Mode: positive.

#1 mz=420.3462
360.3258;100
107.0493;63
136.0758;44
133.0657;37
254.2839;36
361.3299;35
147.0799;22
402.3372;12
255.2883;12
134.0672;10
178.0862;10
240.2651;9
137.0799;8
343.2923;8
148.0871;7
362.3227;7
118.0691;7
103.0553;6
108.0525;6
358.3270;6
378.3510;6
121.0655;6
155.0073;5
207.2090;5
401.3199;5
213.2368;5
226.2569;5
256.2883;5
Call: The ion is C26H46NO3+. (p = 0.94). tR 7.6 min.
Peaks:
  103.0553 = C8H7+
  107.0493 = C7H7O+
  121.0655 = C8H9O+
  133.0657 = C9H9O+
  136.0758 = C8H10NO+
  147.0799 = C10H11O+
  178.0862 = C10H12NO2+
  207.2090 = C15H27+
  240.2651 = C16H34N+
  254.2839 = C17H36N+
  360.3258 = C24H42NO+ loss of C2H4O2
  402.3372 = C26H44NO2+ loss of H2O

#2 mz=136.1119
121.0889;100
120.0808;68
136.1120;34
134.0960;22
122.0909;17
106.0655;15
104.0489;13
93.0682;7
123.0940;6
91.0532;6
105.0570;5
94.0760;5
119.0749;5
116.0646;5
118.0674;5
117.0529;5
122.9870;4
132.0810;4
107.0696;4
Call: The ion is C9H14N+. (p = 1.00). tR 12.7 min.
Peaks:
  91.0532 = C7H7+ loss of C2H7N
  93.0682 = C7H9+ loss of C2H5N
  106.0655 = C7H8N+ loss of C2H6
  120.0808 = C8H10N+ loss of CH4
  136.1120 = precursor

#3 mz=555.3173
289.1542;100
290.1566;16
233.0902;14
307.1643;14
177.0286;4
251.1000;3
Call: The ion is C24H54NaO8P2+. (p = 0.98). tR 6.2 min.
Peaks:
  233.0902 = C8H19NaO4P+

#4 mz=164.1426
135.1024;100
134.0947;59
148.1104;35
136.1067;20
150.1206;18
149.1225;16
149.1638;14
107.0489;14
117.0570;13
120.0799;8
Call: Ion C11H18N+, likely [M+H]+ of C11H17N; structure open. (p = 0.97). tR 8.1 min.
Peaks:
  120.0799 = C8H10N+ loss of C3H8
  134.0947 = C9H12N+ loss of C2H6
  148.1104 = C10H14N+ loss of CH4

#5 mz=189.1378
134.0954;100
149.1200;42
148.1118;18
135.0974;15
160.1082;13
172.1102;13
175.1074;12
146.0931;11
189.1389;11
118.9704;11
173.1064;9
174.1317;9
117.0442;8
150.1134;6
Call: The ion is C12H17N2+. (p = 1.00). tR 10.2 min.
Peaks:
  117.0442 = C7H5N2+ loss of C5H12
  134.0954 = C9H12N+ loss of C3H5N
  148.1118 = C10H14N+ loss of C2H3N
  172.1102 = C12H14N+ loss of NH3
  173.1064 = C11H13N2+ loss of CH4
  189.1389 = precursor

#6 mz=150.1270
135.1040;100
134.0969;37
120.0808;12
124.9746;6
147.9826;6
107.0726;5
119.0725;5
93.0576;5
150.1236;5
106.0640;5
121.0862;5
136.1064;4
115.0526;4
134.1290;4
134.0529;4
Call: The ion is C10H16N+. Class: Pyridines and derivatives. (p = 1.00). tR 2.8 min.
Peaks:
  106.0640 = C7H8N+ loss of C3H8
  120.0808 = C8H10N+ loss of C2H6
  134.0969 = C9H12N+ loss of CH4

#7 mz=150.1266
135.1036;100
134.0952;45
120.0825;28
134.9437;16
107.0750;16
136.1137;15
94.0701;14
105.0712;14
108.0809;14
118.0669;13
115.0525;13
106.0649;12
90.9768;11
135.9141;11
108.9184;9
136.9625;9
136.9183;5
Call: The ion is C10H16N+. (p = 1.00). tR 1.6 min.
Peaks:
  105.0712 = C8H9+ loss of C2H7N
  106.0649 = C7H8N+ loss of C3H8
  108.0809 = C7H10N+ loss of C3H6
  134.0952 = C9H12N+ loss of CH4

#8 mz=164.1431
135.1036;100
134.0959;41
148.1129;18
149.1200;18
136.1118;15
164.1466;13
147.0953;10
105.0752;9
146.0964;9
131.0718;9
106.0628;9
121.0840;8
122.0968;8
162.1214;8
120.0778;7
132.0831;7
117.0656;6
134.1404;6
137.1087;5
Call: Ion C11H18N+, likely [M+H]+ of C11H17N; structure open. (p = 0.94). tR 9.7 min.
Peaks:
  122.0968 = C8H12N+ loss of C3H6
  134.0959 = C9H12N+ loss of C2H6
  136.1118 = C9H14N+ loss of C2H4
  148.1129 = C10H14N+ loss of CH4

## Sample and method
Source given for the study: Scleractinia
MS platform: maXis
Preparation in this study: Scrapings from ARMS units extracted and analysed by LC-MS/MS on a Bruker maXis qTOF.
Material: ARMS unit scrapings
Method: maXis qTOF LC-MS
Setting: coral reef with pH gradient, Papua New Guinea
Dataset: Papua New Guinea pH gradient ARMS
